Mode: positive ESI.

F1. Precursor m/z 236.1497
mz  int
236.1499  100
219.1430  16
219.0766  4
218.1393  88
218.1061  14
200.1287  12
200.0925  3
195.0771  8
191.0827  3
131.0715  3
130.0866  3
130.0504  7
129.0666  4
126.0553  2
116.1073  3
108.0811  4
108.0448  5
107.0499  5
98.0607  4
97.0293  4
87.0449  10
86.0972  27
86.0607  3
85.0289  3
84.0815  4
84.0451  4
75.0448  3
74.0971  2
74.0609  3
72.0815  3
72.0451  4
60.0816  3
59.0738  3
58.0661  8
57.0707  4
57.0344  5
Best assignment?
Ion C10H22NO5+, likely [M+H]+ of C10H21NO5; structure open. (p = 0.98). It comes off at 0.7 min.
Peak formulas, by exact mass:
m/z 57.0344 C3H5O+
m/z 57.0707 C4H9+
m/z 58.0661 C3H8N+
m/z 72.0451 C3H6NO+
m/z 84.0451 C4H6NO+
m/z 84.0815 C5H10N+
m/z 86.0972 C5H12N+
m/z 87.0449 C4H7O2+
m/z 97.0293 C5H5O2+
m/z 107.0499 C7H7O+
m/z 108.0448 C6H6NO+
m/z 108.0811 C7H10N+
m/z 200.1287 C10H18NO3+ (loss of 2 H2O)
m/z 218.1393 C10H20NO4+ (loss of H2O)
m/z 236.1499 C10H22NO5+ precursor

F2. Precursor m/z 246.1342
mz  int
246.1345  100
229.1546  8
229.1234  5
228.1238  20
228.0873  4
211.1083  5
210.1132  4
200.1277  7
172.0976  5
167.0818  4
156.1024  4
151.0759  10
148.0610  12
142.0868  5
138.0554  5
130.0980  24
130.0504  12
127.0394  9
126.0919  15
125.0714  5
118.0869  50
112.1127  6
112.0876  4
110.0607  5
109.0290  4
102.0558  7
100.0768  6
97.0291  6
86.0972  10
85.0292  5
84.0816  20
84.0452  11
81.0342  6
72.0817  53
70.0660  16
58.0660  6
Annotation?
The ion is C11H20NO5+. (p = 0.99). It comes off at 0.8 min.
Peak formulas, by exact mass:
m/z 58.0660 C3H8N+
m/z 70.0660 C4H8N+
m/z 72.0817 C4H10N+
m/z 81.0342 C5H5O+
m/z 84.0452 C4H6NO+
m/z 84.0816 C5H10N+
m/z 85.0292 C4H5O2+
m/z 86.0972 C5H12N+
m/z 97.0291 C5H5O2+
m/z 100.0768 C5H10NO+
m/z 102.0558 C4H8NO2+
m/z 109.0290 C6H5O2+
m/z 110.0607 C6H8NO+
m/z 112.1127 C7H14N+
m/z 118.0869 C5H12NO2+
m/z 126.0919 C7H12NO+
m/z 127.0394 C6H7O3+
m/z 130.0504 C5H8NO3+
m/z 142.0868 C7H12NO2+
m/z 148.0610 C5H10NO4+ (loss of C6H10O)
m/z 151.0759 C9H11O2+ (loss of C2H9NO3)
m/z 156.1024 C8H14NO2+ (loss of C3H6O3)
m/z 172.0976 C8H14NO3+ (loss of C3H6O2)
m/z 210.1132 C11H16NO3+ (loss of 2 H2O)
m/z 228.1238 C11H18NO4+ (loss of H2O)
m/z 246.1345 C11H20NO5+ precursor

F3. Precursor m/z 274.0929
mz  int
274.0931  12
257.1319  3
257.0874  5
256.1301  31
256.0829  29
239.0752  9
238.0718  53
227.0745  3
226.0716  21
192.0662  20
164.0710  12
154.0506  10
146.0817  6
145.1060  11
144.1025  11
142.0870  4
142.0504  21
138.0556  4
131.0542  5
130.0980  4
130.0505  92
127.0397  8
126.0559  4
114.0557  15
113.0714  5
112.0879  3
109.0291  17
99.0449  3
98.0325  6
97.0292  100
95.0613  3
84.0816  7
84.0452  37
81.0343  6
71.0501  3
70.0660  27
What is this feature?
The ion is C11H16NO7+. Likely class: Carboxylic acids and derivatives. (p = 0.99). It comes off at 0.7 min.
Ranked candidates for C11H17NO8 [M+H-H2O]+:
0.12 N-Fructosyl pyroglutamate, O=C(O)C1CCC(=O)N1CC1(O)OC(CO)C(O)C1O
0.07 O=C(O)C1CCC(=O)N1CC1(O)OCC(O)C(O)C1O
0.04 O=C(CN1C(=O)CCC1C(=O)O)C(O)C(O)C(O)CO
0.77 not listed
Peak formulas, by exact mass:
m/z 70.0660 C4H8N+
m/z 81.0343 C5H5O+
m/z 84.0452 C4H6NO+
m/z 84.0816 C5H10N+
m/z 97.0292 C5H5O2+
m/z 109.0291 C6H5O2+
m/z 114.0557 C5H8NO2+
m/z 127.0397 C6H7O3+
m/z 130.0505 C5H8NO3+
m/z 142.0504 C6H8NO3+
m/z 144.1025 C7H14NO2+
m/z 146.0817 C6H12NO3+
m/z 154.0506 C7H8NO3+
m/z 164.0710 C9H10NO2+
m/z 192.0662 C10H10NO3+ (loss of CH6O4)
m/z 226.0716 C10H12NO5+ (loss of CH4O2)
m/z 238.0718 C11H12NO5+ (loss of 2 H2O)
m/z 256.0829 C11H14NO6+ (loss of H2O)
m/z 274.0931 C11H16NO7+ precursor

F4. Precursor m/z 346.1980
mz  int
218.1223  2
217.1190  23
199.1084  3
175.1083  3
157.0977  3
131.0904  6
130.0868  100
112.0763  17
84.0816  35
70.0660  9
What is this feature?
The ion is C15H28N3O6+. (p = 0.98). It comes off at 0.7 min.
Peak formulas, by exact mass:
m/z 70.0660 C4H8N+
m/z 84.0816 C5H10N+
m/z 112.0763 C6H10NO+
m/z 130.0868 C6H12NO2+
m/z 217.1190 C9H17N2O4+

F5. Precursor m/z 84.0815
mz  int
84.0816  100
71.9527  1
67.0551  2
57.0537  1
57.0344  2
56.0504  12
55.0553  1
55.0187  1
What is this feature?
The ion is C5H10N+. (p = 0.91). It comes off at 0.7 min.
Ranked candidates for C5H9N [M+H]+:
0.16 Pentanenitrile, CCCCC#N
0.04 2-methyl-3-methylideneazetidine, C=C1CNC1C
0.80 not listed
Peak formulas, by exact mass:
m/z 55.0553 C4H7+ (loss of CH3N)
m/z 56.0504 C3H6N+ (loss of C2H4)
m/z 67.0551 C5H7+ (loss of NH3)
m/z 84.0816 C5H10N+ precursor

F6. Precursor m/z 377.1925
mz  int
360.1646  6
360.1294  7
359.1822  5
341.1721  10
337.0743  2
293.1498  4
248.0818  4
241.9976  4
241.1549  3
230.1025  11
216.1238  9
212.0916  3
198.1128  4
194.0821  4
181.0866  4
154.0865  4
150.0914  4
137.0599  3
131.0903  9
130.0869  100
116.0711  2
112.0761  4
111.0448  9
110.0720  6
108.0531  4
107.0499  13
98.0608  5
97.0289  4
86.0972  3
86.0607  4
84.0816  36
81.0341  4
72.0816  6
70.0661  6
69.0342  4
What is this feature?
Ion C16H29N2O8+, likely [M+H]+ of C16H28N2O8; structure open. (p = 0.71). It comes off at 0.8 min.
Peak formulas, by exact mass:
m/z 70.0661 C4H8N+
m/z 72.0816 C4H10N+
m/z 84.0816 C5H10N+
m/z 86.0607 C4H8NO+
m/z 98.0608 C5H8NO+
m/z 107.0499 C7H7O+
m/z 111.0448 C6H7O2+
m/z 130.0869 C6H12NO2+
m/z 181.0866 C10H13O3+
m/z 216.1238 C10H18NO4+
m/z 341.1721 C16H25N2O6+ (loss of 2 H2O)
m/z 359.1822 C16H27N2O7+ (loss of H2O)

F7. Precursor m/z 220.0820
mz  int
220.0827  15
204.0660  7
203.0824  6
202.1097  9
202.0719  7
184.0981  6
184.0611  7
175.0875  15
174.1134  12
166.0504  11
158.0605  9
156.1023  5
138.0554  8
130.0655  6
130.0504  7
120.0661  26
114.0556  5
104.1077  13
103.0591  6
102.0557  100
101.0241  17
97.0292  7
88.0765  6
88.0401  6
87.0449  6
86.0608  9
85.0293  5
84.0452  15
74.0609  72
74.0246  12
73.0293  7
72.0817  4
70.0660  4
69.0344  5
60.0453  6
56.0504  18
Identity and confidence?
Level 3: C8H13NO6 | [M+H]+ | O-succinyl-homoserine or isomer | NC(CCOC(=O)CCC(=O)O)C(=O)O. It comes off at 0.8 min.
Peak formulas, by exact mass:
m/z 56.0504 C3H6N+
m/z 73.0293 C3H5O2+
m/z 74.0246 C2H4NO2+
m/z 74.0609 C3H8NO+
m/z 84.0452 C4H6NO+
m/z 85.0293 C4H5O2+
m/z 101.0241 C4H5O3+
m/z 102.0557 C4H8NO2+
m/z 120.0661 C4H10NO3+
m/z 138.0554 C7H8NO2+ (loss of CH6O4)
m/z 184.0611 C8H10NO4+ (loss of 2 H2O)
m/z 220.0827 C8H14NO6+ precursor

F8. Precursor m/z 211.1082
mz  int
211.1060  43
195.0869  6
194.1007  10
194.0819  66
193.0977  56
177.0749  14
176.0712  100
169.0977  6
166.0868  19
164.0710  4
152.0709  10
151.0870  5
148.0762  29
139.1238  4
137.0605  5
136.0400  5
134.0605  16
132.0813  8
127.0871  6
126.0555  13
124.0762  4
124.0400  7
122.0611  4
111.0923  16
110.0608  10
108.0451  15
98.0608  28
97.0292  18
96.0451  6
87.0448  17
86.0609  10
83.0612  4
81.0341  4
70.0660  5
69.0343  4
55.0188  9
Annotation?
The ion is C10H15N2O3+. (p = 0.99). It comes off at 0.8 min.
Peak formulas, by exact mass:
m/z 55.0188 C3H3O+
m/z 69.0343 C4H5O+
m/z 70.0660 C4H8N+
m/z 81.0341 C5H5O+
m/z 83.0612 C4H7N2+
m/z 86.0609 C4H8NO+
m/z 87.0448 C4H7O2+
m/z 96.0451 C5H6NO+
m/z 97.0292 C5H5O2+
m/z 98.0608 C5H8NO+
m/z 108.0451 C6H6NO+
m/z 110.0608 C6H8NO+
m/z 111.0923 C6H11N2+
m/z 122.0611 C7H8NO+ (loss of C3H7NO2)
m/z 124.0400 C6H6NO2+ (loss of C4H9NO)
m/z 126.0555 C6H8NO2+ (loss of C4H7NO)
m/z 127.0871 C6H11N2O+ (loss of C4H4O2)
m/z 132.0813 C9H10N+ (loss of CH5NO3)
m/z 134.0605 C8H8NO+ (loss of C2H7NO2)
m/z 136.0400 C7H6NO2+ (loss of C3H9NO)
m/z 137.0605 C8H9O2+ (loss of C2H6N2O)
m/z 139.1238 C8H15N2+ (loss of C2O3)
m/z 148.0762 C9H10NO+ (loss of CH5NO2)
m/z 151.0870 C8H11N2O+ (loss of C2H4O2)
m/z 152.0709 C8H10NO2+ (loss of C2H5NO)
m/z 164.0710 C9H10NO2+ (loss of CH5NO)
m/z 166.0868 C9H12NO2+ (loss of CH3NO)
m/z 169.0977 C8H13N2O2+ (loss of C2H2O)
m/z 176.0712 C10H10NO2+ (loss of H2O + NH3)
m/z 193.0977 C10H13N2O2+ (loss of H2O)
m/z 194.0819 C10H12NO3+ (loss of NH3)

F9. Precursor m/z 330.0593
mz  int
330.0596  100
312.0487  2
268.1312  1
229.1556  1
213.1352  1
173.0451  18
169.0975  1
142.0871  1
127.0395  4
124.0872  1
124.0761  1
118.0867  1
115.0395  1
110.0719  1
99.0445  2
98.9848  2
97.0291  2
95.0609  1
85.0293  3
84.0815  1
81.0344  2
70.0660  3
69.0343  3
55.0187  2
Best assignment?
The ion is C11H17KNO8+. This ion alone may not settle the call. (p = 0.96). It comes off at 0.7 min.
Peak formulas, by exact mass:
m/z 55.0187 C3H3O+
m/z 69.0343 C4H5O+
m/z 70.0660 C4H8N+
m/z 81.0344 C5H5O+
m/z 84.0815 C5H10N+
m/z 85.0293 C4H5O2+
m/z 97.0291 C5H5O2+
m/z 98.9848 C2H4KO2+
m/z 99.0445 C5H7O2+
m/z 124.0761 C7H10NO+
m/z 127.0395 C6H7O3+
m/z 142.0871 C7H12NO2+
m/z 173.0451 C7H9O5+
m/z 330.0596 C11H17KNO8+ precursor

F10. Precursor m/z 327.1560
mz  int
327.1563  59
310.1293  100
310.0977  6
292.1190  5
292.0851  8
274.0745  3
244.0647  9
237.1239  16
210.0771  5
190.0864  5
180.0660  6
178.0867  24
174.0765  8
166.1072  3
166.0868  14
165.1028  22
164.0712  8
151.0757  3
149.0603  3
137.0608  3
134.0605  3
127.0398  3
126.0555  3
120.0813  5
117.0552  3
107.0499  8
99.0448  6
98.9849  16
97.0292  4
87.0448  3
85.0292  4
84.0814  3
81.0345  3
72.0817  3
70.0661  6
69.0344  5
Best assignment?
The ion is C15H23N2O6+. (p = 0.96). It comes off at 0.8 min.
Peak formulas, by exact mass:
m/z 69.0344 C4H5O+
m/z 70.0661 C4H8N+
m/z 85.0292 C4H5O2+
m/z 97.0292 C5H5O2+
m/z 99.0448 C5H7O2+
m/z 107.0499 C7H7O+
m/z 120.0813 C8H10N+
m/z 164.0712 C9H10NO2+
m/z 165.1028 C9H13N2O+
m/z 166.0868 C9H12NO2+
m/z 174.0765 C7H12NO4+
m/z 178.0867 C10H12NO2+
m/z 180.0660 C9H10NO3+
m/z 190.0864 C11H12NO2+
m/z 210.0771 C10H12NO4+
m/z 237.1239 C12H17N2O3+ (loss of C3H6O3)
m/z 292.1190 C15H18NO5+ (loss of H2O + NH3)
m/z 310.1293 C15H20NO6+ (loss of NH3)
m/z 327.1563 C15H23N2O6+ precursor

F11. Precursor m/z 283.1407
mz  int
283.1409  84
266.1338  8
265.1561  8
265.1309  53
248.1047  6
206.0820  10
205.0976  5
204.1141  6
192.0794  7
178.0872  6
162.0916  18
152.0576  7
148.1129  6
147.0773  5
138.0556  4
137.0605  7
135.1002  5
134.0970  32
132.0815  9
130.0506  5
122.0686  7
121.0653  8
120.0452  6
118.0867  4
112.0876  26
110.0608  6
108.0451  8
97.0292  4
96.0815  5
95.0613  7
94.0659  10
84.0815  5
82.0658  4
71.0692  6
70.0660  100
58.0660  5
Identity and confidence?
Ion C12H19N4O4+, likely [M+H]+ of C12H18N4O4; structure open. (p = 0.90). It comes off at 0.8 min.
Ranked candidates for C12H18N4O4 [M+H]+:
0.13 N=C(N)NCCCC(C(=O)O)n1c(C=O)ccc1CO (in silico)
0.09 NC(N)=NCCCC(N=Cc1ccc(CO)o1)C(=O)O
0.78 not listed
Peak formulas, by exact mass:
m/z 58.0660 C3H8N+
m/z 70.0660 C4H8N+
m/z 82.0658 C5H8N+
m/z 84.0815 C5H10N+
m/z 94.0659 C6H8N+
m/z 95.0613 C5H7N2+
m/z 96.0815 C6H10N+
m/z 97.0292 C5H5O2+
m/z 108.0451 C6H6NO+
m/z 110.0608 C6H8NO+
m/z 112.0876 C5H10N3+
m/z 118.0867 C5H12NO2+
m/z 120.0452 C7H6NO+
m/z 121.0653 C8H9O+
m/z 130.0506 C5H8NO3+
m/z 132.0815 C9H10N+
m/z 134.0970 C9H12N+
m/z 137.0605 C8H9O2+
m/z 138.0556 C7H8NO2+
m/z 147.0773 C5H11N2O3+
m/z 148.1129 C10H14N+
m/z 162.0916 C10H12NO+
m/z 178.0872 C10H12NO2+
m/z 204.1141 C11H14N3O+ (loss of CH5NO3)
m/z 205.0976 C11H13N2O2+ (loss of CH6N2O2)
m/z 206.0820 C11H12NO3+ (loss of CH7N3O)
m/z 248.1047 C12H14N3O3+ (loss of H2O + NH3)
m/z 265.1309 C12H17N4O3+ (loss of H2O)
m/z 283.1409 C12H19N4O4+ precursor

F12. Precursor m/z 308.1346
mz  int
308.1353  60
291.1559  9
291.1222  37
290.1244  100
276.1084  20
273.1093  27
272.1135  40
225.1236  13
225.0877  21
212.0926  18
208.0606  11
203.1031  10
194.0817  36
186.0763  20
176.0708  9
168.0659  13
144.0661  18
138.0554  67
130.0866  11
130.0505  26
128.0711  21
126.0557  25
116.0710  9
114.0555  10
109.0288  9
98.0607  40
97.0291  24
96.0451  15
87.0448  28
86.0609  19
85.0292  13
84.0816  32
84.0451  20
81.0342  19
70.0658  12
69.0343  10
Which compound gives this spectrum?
The ion is C12H22NO8+. (p = 0.99). It comes off at 0.7 min.
Peak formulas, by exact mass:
m/z 69.0343 C4H5O+
m/z 70.0658 C4H8N+
m/z 81.0342 C5H5O+
m/z 84.0451 C4H6NO+
m/z 84.0816 C5H10N+
m/z 85.0292 C4H5O2+
m/z 86.0609 C4H8NO+
m/z 87.0448 C4H7O2+
m/z 96.0451 C5H6NO+
m/z 97.0291 C5H5O2+
m/z 98.0607 C5H8NO+
m/z 109.0288 C6H5O2+
m/z 114.0555 C5H8NO2+
m/z 116.0710 C5H10NO2+
m/z 126.0557 C6H8NO2+
m/z 128.0711 C6H10NO2+
m/z 130.0505 C5H8NO3+
m/z 130.0866 C6H12NO2+
m/z 138.0554 C7H8NO2+
m/z 144.0661 C6H10NO3+
m/z 168.0659 C8H10NO3+
m/z 176.0708 C10H10NO2+
m/z 186.0763 C8H12NO4+
m/z 194.0817 C10H12NO3+
m/z 208.0606 C10H10NO4+
m/z 212.0926 C10H14NO4+ (loss of C2H8O4)
m/z 272.1135 C12H18NO6+ (loss of 2 H2O)
m/z 276.1084 C11H18NO7+ (loss of CH4O)
m/z 290.1244 C12H20NO7+ (loss of H2O)
m/z 308.1353 C12H22NO8+ precursor

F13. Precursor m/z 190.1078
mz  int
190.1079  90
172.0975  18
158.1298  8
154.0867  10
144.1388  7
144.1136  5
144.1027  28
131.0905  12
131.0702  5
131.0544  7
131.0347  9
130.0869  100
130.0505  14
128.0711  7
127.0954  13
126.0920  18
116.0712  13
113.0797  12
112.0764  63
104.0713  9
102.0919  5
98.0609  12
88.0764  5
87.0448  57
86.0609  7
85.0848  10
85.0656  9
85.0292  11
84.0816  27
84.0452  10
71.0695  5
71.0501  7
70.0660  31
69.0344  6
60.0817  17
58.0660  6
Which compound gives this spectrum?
The ion is C8H16NO4+. (p = 1.00). It comes off at 0.7 min.
Peak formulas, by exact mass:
m/z 58.0660 C3H8N+
m/z 60.0817 C3H10N+
m/z 69.0344 C4H5O+
m/z 70.0660 C4H8N+
m/z 71.0501 C4H7O+
m/z 84.0452 C4H6NO+
m/z 84.0816 C5H10N+
m/z 85.0292 C4H5O2+
m/z 85.0656 C5H9O+
m/z 86.0609 C4H8NO+
m/z 87.0448 C4H7O2+
m/z 88.0764 C4H10NO+
m/z 98.0609 C5H8NO+ (loss of C3H8O3)
m/z 102.0919 C5H12NO+ (loss of C3H4O3)
m/z 104.0713 C4H10NO2+ (loss of C4H6O2)
m/z 112.0764 C6H10NO+ (loss of C2H6O3)
m/z 116.0712 C5H10NO2+ (loss of C3H6O2)
m/z 126.0920 C7H12NO+ (loss of CH2O2 + H2O)
m/z 128.0711 C6H10NO2+ (loss of C2H6O2)
m/z 130.0505 C5H8NO3+ (loss of C3H8O)
m/z 130.0869 C6H12NO2+ (loss of C2H4O2)
m/z 131.0347 C5H7O4+ (loss of C3H9N)
m/z 131.0702 C6H11O3+ (loss of C2H5NO)
m/z 144.1027 C7H14NO2+ (loss of CH2O2)
m/z 154.0867 C8H12NO2+ (loss of 2 H2O)
m/z 172.0975 C8H14NO3+ (loss of H2O)
m/z 190.1079 C8H16NO4+ precursor

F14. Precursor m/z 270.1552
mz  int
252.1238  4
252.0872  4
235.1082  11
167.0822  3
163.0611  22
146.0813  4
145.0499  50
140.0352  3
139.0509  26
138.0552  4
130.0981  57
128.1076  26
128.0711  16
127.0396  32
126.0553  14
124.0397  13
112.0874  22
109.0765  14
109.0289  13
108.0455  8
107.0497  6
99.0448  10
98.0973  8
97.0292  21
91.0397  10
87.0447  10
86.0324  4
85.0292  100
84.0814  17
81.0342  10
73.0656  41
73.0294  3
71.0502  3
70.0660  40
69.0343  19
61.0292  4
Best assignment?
The ion is C10H24NO7+. (p = 0.98). It comes off at 0.7 min.
Peak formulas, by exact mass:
m/z 61.0292 C2H5O2+
m/z 69.0343 C4H5O+
m/z 73.0656 C4H9O+
m/z 81.0342 C5H5O+
m/z 85.0292 C4H5O2+
m/z 87.0447 C4H7O2+
m/z 91.0397 C3H7O3+
m/z 97.0292 C5H5O2+
m/z 99.0448 C5H7O2+
m/z 107.0497 C7H7O+
m/z 109.0289 C6H5O2+
m/z 127.0396 C6H7O3+
m/z 145.0499 C6H9O4+

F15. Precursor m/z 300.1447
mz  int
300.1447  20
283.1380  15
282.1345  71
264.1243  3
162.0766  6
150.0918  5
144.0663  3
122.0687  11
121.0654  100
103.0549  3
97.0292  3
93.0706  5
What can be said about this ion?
Ion C14H22NO6+, likely [M+H]+ of C14H21NO6; structure open. (p = 1.00). It comes off at 0.7 min.
Ranked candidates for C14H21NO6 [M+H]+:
0.06 Oc1ccc(CCNCC2(O)OCC(O)C(O)C2O)cc1 (in silico)
0.05 OCC1OC(O)(CNCCc2ccc(O)cc2)C(O)C1O (in silico)
0.89 not listed
Peak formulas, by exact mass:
m/z 93.0706 C7H9+
m/z 121.0654 C8H9O+
m/z 150.0918 C9H12NO+
m/z 162.0766 C6H12NO4+
m/z 282.1345 C14H20NO5+ (loss of H2O)
m/z 300.1447 C14H22NO6+ precursor

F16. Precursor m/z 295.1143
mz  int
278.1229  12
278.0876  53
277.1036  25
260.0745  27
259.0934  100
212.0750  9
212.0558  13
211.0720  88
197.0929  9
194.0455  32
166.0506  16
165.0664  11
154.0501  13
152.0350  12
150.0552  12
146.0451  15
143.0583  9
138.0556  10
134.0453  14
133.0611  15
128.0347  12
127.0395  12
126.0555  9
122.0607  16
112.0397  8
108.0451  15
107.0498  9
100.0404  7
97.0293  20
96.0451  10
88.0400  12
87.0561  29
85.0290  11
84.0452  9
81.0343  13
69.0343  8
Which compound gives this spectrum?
Ion C10H19N2O8+, likely [M+H]+ of C10H18N2O8; structure open. (p = 0.99). It comes off at 0.7 min.
Ranked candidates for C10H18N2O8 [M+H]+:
0.19 Fructose-asparagine, NC(=O)CC(NCC(=O)C(O)C(O)C(O)CO)C(=O)O
0.03 NC(=O)CC(NC(C=O)C(O)C(O)C(O)CO)C(=O)O (in silico)
0.78 not listed
Peak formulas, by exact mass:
m/z 69.0343 C4H5O+
m/z 81.0343 C5H5O+
m/z 84.0452 C4H6NO+
m/z 85.0290 C4H5O2+
m/z 87.0561 C3H7N2O+
m/z 88.0400 C3H6NO2+
m/z 96.0451 C5H6NO+
m/z 97.0293 C5H5O2+
m/z 100.0404 C4H6NO2+
m/z 107.0498 C7H7O+
m/z 108.0451 C6H6NO+
m/z 112.0397 C5H6NO2+
m/z 122.0607 C7H8NO+
m/z 126.0555 C6H8NO2+
m/z 127.0395 C6H7O3+
m/z 128.0347 C5H6NO3+
m/z 133.0611 C4H9N2O3+
m/z 134.0453 C4H8NO4+
m/z 138.0556 C7H8NO2+
m/z 146.0451 C5H8NO4+
m/z 150.0552 C8H8NO2+
m/z 152.0350 C7H6NO3+
m/z 154.0501 C7H8NO3+
m/z 165.0664 C8H9N2O2+
m/z 166.0506 C8H8NO3+
m/z 194.0455 C9H8NO4+
m/z 197.0929 C9H13N2O3+ (loss of CH6O5)
m/z 211.0720 C9H11N2O4+ (loss of CH8O4)
m/z 212.0558 C9H10NO5+ (loss of CH9NO3)
m/z 259.0934 C10H15N2O6+ (loss of 2 H2O)
m/z 277.1036 C10H17N2O7+ (loss of H2O)
m/z 278.0876 C10H16NO8+ (loss of NH3)

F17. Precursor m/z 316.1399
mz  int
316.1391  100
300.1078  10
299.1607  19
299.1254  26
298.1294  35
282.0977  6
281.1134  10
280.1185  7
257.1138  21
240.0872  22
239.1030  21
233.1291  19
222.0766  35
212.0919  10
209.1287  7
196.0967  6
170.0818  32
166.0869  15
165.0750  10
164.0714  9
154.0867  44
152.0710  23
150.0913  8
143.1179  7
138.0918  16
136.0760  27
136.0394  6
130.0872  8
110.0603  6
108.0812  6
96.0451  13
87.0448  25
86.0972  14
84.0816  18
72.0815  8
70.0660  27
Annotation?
Tentative composition C14H22NO7+. (p = 0.85). It comes off at 0.8 min.
Peak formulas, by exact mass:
m/z 70.0660 C4H8N+
m/z 72.0815 C4H10N+
m/z 84.0816 C5H10N+
m/z 86.0972 C5H12N+
m/z 87.0448 C4H7O2+
m/z 96.0451 C5H6NO+
m/z 108.0812 C7H10N+
m/z 110.0603 C6H8NO+
m/z 130.0872 C6H12NO2+
m/z 136.0394 C7H6NO2+
m/z 136.0760 C8H10NO+
m/z 138.0918 C8H12NO+
m/z 150.0913 C9H12NO+
m/z 152.0710 C8H10NO2+
m/z 154.0867 C8H12NO2+
m/z 164.0714 C9H10NO2+
m/z 166.0869 C9H12NO2+
m/z 170.0818 C8H12NO3+
m/z 212.0919 C10H14NO4+
m/z 222.0766 C11H12NO4+ (loss of C3H10O3)
m/z 240.0872 C11H14NO5+ (loss of C3H8O2)
m/z 298.1294 C14H20NO6+ (loss of H2O)
m/z 316.1391 C14H22NO7+ precursor

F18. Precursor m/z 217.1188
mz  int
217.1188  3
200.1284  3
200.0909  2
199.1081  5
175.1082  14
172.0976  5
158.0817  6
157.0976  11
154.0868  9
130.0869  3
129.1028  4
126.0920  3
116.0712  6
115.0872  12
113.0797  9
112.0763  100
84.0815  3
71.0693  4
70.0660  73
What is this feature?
[M+H]+ of 2,5-Bis(acetylamino)pentanoic acid (C9H16N2O4); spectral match. CC(=O)NCCCC(NC(C)=O)C(=O)O. Class: Organic acids and derivatives > Carboxylic acids and derivatives. It comes off at 0.7 min.
Peak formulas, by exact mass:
m/z 70.0660 C4H8N+
m/z 84.0815 C5H10N+
m/z 112.0763 C6H10NO+
m/z 115.0872 C5H11N2O+
m/z 116.0712 C5H10NO2+
m/z 129.1028 C6H13N2O+ (loss of C3H4O3)
m/z 130.0869 C6H12NO2+ (loss of C3H5NO2)
m/z 157.0976 C7H13N2O2+ (loss of C2H4O2)
m/z 158.0817 C7H12NO3+ (loss of C2H5NO)
m/z 175.1082 C7H15N2O3+ (loss of C2H2O)
m/z 199.1081 C9H15N2O3+ (loss of H2O)
m/z 217.1188 C9H17N2O4+ precursor

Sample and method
Sample origin: Cyrtopodium glutiniferum
Acquired on: Q Exactive Plus
Preparation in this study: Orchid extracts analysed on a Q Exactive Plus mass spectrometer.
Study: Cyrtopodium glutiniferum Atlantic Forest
